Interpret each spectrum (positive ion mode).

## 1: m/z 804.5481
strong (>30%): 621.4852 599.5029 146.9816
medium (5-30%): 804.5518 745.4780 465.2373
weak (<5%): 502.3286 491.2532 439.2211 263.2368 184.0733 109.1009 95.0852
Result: Likely formula C44H80NO8P ([M+Na]+, ion C44H80NNaO8P+). Likely class: Glycerophospholipids. Retention 17.6 min.

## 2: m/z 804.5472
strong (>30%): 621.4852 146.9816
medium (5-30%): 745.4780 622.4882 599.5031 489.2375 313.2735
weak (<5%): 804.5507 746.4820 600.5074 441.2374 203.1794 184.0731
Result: Likely formula C44H80NO8P ([M+Na]+, ion C44H80NNaO8P+). Likely class: Glycerophospholipids. Retention 18.5 min.

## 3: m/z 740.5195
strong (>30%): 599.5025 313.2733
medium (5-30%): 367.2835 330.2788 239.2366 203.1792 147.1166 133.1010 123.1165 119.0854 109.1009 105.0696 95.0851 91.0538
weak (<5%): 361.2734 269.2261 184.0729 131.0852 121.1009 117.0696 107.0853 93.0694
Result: PE 36:4, C41H74NO8P, [M+H]+; phosphatidylethanolamine by its class-specific fragments. Retention 19.0 min.

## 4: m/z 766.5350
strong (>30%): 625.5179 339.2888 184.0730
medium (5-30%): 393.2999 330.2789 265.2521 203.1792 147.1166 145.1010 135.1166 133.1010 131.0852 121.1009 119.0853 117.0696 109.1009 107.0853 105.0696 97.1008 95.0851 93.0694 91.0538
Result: The ion is C43H77NO8P+. Likely class: Glycerophospholipids. Retention 19.2 min.

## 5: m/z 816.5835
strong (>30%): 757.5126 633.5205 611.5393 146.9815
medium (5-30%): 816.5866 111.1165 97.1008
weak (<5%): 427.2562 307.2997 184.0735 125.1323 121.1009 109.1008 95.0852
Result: Likely formula C46H84NO7P ([M+Na]+, ion C46H84NNaO7P+). Likely class: Glycerophospholipids. Retention 20.0 min.

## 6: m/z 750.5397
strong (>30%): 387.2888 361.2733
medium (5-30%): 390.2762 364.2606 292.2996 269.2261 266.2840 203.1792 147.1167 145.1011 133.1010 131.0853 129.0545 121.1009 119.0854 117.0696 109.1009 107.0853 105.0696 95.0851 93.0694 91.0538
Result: The ion is C43H77NO7P+. Likely class: Glycerophospholipids. Retention 20.1 min.

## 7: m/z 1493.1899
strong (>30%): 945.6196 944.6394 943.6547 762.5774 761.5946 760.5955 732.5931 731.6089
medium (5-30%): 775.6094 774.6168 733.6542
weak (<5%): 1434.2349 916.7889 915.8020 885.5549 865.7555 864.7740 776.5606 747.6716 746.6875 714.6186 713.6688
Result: No annotation. Retention 20.3 min.

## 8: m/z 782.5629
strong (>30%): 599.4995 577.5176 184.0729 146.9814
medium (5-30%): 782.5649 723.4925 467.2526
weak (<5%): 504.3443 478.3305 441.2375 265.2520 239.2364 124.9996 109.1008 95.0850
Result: Lipid PC 34:1 (C42H82NO8P, [M+Na]+); chains and positions are not fixed. Retention 20.4 min.

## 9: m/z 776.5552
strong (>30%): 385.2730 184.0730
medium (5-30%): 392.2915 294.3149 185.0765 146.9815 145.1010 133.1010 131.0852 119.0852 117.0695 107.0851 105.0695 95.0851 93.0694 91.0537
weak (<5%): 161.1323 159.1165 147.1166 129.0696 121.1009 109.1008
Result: The ion is C45H79NO7P+. Likely class: Glycerophospholipids. Retention 21.4 min.

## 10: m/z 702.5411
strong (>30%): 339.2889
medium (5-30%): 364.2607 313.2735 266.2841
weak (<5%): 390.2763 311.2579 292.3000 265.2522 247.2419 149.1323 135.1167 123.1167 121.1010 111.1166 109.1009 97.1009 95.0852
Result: Likely formula C39H76NO7P ([M+H]+, ion C39H77NO7P+). Likely class: Glycerophospholipids. Retention 21.6 min.

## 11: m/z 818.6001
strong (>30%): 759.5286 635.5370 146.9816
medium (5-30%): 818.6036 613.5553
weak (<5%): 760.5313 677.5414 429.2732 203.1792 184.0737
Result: Likely formula C46H86NO7P ([M+Na]+, ion C46H86NNaO7P+). Likely class: Glycerophospholipids. Retention 21.6 min.

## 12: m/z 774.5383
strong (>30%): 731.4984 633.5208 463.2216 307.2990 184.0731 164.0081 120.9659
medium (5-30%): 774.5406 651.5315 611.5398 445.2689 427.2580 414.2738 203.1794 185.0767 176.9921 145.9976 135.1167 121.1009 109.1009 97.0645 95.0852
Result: Formula only (level 4): ion C45H77NO7P+; adduct uncertain. Retention 21.7 min.

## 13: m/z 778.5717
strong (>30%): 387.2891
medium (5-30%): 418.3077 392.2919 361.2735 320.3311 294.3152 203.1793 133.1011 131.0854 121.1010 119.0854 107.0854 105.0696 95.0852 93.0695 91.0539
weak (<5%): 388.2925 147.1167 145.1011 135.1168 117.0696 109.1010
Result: The ion is C45H81NO7P+. Likely class: Glycerophospholipids. Retention 21.8 min.

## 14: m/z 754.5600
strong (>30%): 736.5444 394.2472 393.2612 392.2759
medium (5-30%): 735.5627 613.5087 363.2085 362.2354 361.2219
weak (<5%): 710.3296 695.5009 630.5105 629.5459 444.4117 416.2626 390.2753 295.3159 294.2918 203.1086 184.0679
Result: No annotation. Retention 21.9 min.

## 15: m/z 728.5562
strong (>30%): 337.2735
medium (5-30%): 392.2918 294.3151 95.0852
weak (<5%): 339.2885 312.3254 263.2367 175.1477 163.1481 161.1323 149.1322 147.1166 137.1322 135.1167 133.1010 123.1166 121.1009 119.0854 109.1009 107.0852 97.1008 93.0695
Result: The ion is C41H79NO7P+. Likely class: Glycerophospholipids. Retention 22.0 min.

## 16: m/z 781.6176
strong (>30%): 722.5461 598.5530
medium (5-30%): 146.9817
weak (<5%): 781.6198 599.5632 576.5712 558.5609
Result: Likely formula C43H87N2O6P ([M+Na]+, ion C43H87N2NaO6P+). Likely class: Sphingolipids. Retention 22.0 min.

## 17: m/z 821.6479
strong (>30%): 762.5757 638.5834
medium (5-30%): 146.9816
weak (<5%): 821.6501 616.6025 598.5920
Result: Likely formula C46H91N2O6P ([M+Na]+, ion C46H91N2NaO6P+). Likely class: Sphingolipids. Retention 22.8 min.

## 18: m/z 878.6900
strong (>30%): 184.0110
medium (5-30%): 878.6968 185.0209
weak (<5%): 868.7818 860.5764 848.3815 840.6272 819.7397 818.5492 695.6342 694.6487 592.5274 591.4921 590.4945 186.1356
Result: No confident match or formula. Retention 23.0 min.

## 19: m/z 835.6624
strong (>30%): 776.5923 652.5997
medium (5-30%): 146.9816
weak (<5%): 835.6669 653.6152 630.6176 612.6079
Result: Lipid SM 42:2;O2 (C47H93N2O6P, [M+Na]+); chains and positions are not fixed. Retention 23.3 min.

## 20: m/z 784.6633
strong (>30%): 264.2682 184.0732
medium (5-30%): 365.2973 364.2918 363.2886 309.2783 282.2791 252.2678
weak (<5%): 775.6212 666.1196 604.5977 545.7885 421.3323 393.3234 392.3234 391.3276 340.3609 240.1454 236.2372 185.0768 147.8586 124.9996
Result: hexosylceramide; HexCer 18:1;O2/22:0; C46H89NO8; [M+H]+. Retention 23.5 min.

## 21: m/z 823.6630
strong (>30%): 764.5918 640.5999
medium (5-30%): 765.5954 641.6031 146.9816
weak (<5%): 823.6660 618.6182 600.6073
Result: Likely formula C46H93N2O6P ([M+Na]+, ion C46H93N2NaO6P+). Likely class: Sphingolipids. Retention 23.7 min.

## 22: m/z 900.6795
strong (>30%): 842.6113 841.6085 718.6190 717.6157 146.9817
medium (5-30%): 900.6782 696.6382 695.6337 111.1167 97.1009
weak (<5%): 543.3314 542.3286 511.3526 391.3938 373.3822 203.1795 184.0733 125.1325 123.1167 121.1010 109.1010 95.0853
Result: Likely formula C52H96NO7P ([M+Na]+, ion C52H96NNaO7P+). Likely class: Glycerophospholipids. Retention 23.8 min.

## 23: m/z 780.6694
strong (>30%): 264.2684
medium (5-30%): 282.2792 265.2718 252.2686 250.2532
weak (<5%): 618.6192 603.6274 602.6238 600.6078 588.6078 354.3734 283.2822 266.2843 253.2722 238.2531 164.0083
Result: Likely formula C47H91NO8 ([M+H-H2O]+, ion C47H90NO7+). Likely class: Sphingolipids. Retention 23.9 min.

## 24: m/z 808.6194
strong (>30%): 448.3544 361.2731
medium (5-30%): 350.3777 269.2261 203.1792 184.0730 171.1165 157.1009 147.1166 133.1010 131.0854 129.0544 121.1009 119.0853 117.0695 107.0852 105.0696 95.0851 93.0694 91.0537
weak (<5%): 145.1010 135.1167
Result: The ion is C47H87NO7P+. Likely class: Glycerophospholipids. Retention 24.0 min.

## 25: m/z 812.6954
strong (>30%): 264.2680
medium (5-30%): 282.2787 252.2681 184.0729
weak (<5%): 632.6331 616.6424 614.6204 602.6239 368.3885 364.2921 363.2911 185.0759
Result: Fragments are those of a hexosylceramide. Mass fits HexCer 18:1;O2/24:0, C48H93NO8, as [M+H]+. Retention 24.3 min.

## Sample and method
Organism or sample type: Homo sapiens
Instrument: LTQ Velos ETD
Study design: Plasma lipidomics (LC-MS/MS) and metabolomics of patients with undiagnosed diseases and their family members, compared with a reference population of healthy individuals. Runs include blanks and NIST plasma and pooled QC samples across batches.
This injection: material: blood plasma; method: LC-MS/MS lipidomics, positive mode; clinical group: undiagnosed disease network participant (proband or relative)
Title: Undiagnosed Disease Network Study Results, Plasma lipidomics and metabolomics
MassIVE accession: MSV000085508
